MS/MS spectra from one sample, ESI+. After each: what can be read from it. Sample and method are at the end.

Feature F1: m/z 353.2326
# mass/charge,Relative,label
81.0701,33,C6H9+
85.0649,35,
93.0700,50,C7H9+
95.0492,28,C6H7O+
95.0856,55,C7H11+
99.0441,57,
105.0700,36,C8H9+
107.0856,68,C8H11+
109.0649,48,C7H9O+
111.0805,50,C7H11O+
119.0856,40,C9H11+
121.1012,50,
123.0805,50,
125.0962,50,
131.0856,30,
133.1013,64,
135.0805,36,
139.0754,38,C8H11O2+
145.1012,43,
147.1169,35,
149.0962,45,
151.1119,49,
159.1170,33,
161.1326,30,C12H17+
163.1119,31,C11H15O+
167.1068,57,
171.1169,27,C13H15+
173.1327,67,C13H17+
183.1017,30,
191.1431,37,C13H19O+
195.1017,36,
209.1534,38,
299.2006,57,C20H27O2+
317.2113,100,C20H29O3+
335.2226,57,C20H31O4+
353.2316,65,C20H33O5+ precursor
What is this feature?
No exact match. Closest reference: FA 18:2;O3 ([M+H-H2O]+ 311.2217), shifted by +42.0106 (+C2H2O). Ion formula C20H33O5+. Treat the relationship as a lead only. Retention 551 s.

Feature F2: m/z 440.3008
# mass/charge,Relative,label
81.0701,13,C6H9+
85.0649,40,C5H9O+
93.0699,15,C7H9+
95.0492,12,C6H7O+
95.0855,15,C7H11+
99.0441,21,C5H7O2+
105.0699,11,C8H9+
107.0855,23,C8H11+
109.0649,23,C7H9O+
111.0805,11,C7H11O+
119.0856,11,C9H11+
121.1012,20,
123.0805,29,
125.0961,12,
127.0753,14,
131.0856,9,
133.1012,15,
135.0805,10,
145.1012,9,
147.1169,10,
149.0962,20,
151.1118,22,
153.0911,11,
159.1169,10,
163.0754,39,C10H11O2+
165.0912,13,
167.1068,54,
173.1324,12,C13H17+
175.1118,18,C12H15O+
183.1018,16,C10H15O3+
191.1430,34,C13H19O+
195.1017,10,C11H15O3+
197.1327,13,C15H17+
215.1432,45,C15H19O+
233.1537,100,C15H21O2+
251.1641,19,C15H23O3+
Identity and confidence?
Composition C24H42NO6+; not identified further. Retention 557 s.

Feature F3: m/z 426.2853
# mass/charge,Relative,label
81.0701,45,C6H9+
85.0649,64,C5H9O+
93.0700,63,C7H9+
95.0492,63,C6H7O+
95.0856,74,C7H11+
99.0442,100,C5H7O2+
105.0700,44,C8H9+
107.0856,78,C8H11+
109.0649,81,C7H9O+
109.1013,40,C8H13+
111.0805,57,C7H11O+
119.0856,57,C9H11+
121.1012,60,
123.0805,62,
125.0599,44,C7H9O2+
125.0962,50,
127.0755,46,
133.1013,70,
135.0805,47,
137.0962,39,
141.0910,39,C8H13O2+
145.1013,51,
147.1170,43,
149.0963,62,
151.1118,54,
153.0912,61,
159.1170,47,
165.0912,64,
167.1069,76,
175.1118,49,C12H15O+
183.1018,92,C10H15O3+
195.1022,50,C11H15O3+
209.1532,41,C13H21O2+
355.2274,40,C23H31O3+
373.2392,85,
391.2497,90,
Best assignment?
C23H40NO6+; most likely C23H36O6 as [M+NH4]+. No structure assigned. Retention 556 s.

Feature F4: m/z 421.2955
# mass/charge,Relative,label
81.0701,68,C6H9+
85.0649,86,C5H9O+
93.0700,97,C7H9+
95.0492,63,C6H7O+
95.0856,100,C7H11+
99.0441,82,C5H7O2+
105.0699,60,C8H9+
107.0856,92,C8H11+
109.0649,87,C7H9O+
109.1012,51,C8H13+
111.0805,55,C7H11O+
119.0856,77,C9H11+
121.0648,56,
121.1012,100,
123.0805,73,
125.0962,87,
131.0856,46,
133.1012,100,
135.0805,53,
135.1168,49,C10H15+
137.0961,40,
145.1012,75,
147.1169,65,
149.0963,63,
151.1118,59,
157.1013,41,C12H13+
159.1170,80,
161.1326,50,C12H17+
163.1118,40,C11H15O+
165.0912,43,
167.1068,51,
173.1326,62,C13H17+
175.1482,52,C13H19+
367.2642,63,C25H35O2+
385.2757,98,
403.2877,59,
What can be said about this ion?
Composition C25H41O5+; not identified further. Retention 557 s.

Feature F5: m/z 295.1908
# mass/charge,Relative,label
79.0544,27,C6H7+
81.0701,52,C6H9+
85.0649,51,
91.0543,25,C7H7+
93.0699,60,C7H9+
95.0492,41,C6H7O+
95.0855,68,C7H11+
97.0648,32,C6H9O+
99.0441,33,C5H7O2+
105.0699,46,C8H9+
107.0855,100,C8H11+
109.0648,75,C7H9O+
109.1012,41,C8H13+
111.0805,52,C7H11O+
119.0856,44,C9H11+
121.0648,23,
121.1012,56,
123.0805,77,
125.0962,45,
127.0754,43,
131.0856,50,
133.1012,48,
135.0804,39,
137.0961,27,
145.1012,32,
147.1169,35,
149.0962,51,
151.1118,26,
157.1013,29,C12H13+
159.1169,38,
167.1068,57,
173.1326,26,C13H17+
193.1223,26,C12H17O2+
241.1588,23,
259.1694,52,C17H23O2+
277.1804,82,C17H25O3+
What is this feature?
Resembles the [M+H]+ spectrum of 8-[3-oxo-2-[(E)-pent-2-enyl]cyclopenten-1-yl]octanoic acid (CCC=CCC1=C(CCCCCCCC(=O)O)CCC1=O, m/z 293.2111); the precursor differs by +O -CH2. That gives C17H26O4 ([M+H]+). The scaffold is a hypothesis. Retention 557 s.

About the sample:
Source given for the study: environmental samples
Acquired on: Q Exactive
Study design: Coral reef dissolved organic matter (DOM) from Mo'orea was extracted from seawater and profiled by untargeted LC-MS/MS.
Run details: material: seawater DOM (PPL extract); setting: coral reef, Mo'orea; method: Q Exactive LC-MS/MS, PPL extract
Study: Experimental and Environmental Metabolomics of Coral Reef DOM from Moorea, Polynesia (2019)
